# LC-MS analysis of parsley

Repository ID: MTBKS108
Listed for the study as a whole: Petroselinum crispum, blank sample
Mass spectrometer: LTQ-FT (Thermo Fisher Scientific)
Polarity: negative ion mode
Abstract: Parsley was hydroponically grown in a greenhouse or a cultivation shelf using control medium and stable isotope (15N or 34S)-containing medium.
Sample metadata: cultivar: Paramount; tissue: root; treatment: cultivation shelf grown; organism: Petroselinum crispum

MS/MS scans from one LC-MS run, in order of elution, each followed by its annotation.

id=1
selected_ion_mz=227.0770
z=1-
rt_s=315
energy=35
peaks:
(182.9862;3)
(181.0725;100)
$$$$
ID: Composition C7H15O8-; not identified further. Estimated probability 0.92.
Peak formulas, by exact mass: 181.0725: C6H13O6-

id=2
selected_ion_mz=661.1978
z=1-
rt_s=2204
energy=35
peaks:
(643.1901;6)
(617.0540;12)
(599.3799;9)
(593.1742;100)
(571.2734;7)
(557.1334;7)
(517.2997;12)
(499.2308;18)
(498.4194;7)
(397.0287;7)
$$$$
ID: Ion C28H28F3N8O8-; neutral C28H29F3N8O8, RDBE 17; structure open.
Peak formulas, by exact mass: 499.2308: C25H28F3N7O-•; 557.1334: C23H19F2N8O7-; 643.1901: C28H26F3N8O7-

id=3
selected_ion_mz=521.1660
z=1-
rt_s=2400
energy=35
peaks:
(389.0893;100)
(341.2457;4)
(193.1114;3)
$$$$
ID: Composition C25H29O12-; not identified further. Estimated probability 0.95.
Peak formulas, by exact mass: 389.0893: C19H17O9-

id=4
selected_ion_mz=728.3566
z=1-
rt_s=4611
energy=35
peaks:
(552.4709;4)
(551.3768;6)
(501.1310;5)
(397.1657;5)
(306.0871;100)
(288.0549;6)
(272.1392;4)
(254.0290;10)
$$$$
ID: Best formula C39H48FN7O6 as [M-H]-; not identified further.
Peak formulas, by exact mass: 501.1310: C25H18FN6O5-; 551.3768: C36H47N4O-

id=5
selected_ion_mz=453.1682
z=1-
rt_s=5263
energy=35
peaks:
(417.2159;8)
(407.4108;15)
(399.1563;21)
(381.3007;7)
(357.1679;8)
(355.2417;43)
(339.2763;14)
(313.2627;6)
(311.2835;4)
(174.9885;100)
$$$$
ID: Composition C23H30ClO7-; not identified further. Another ion of the same compound would help confirm this. Estimated probability 0.92.
Peak formulas, by exact mass: 174.9885: C5H3O7-; 399.1563: C20H28ClO6-
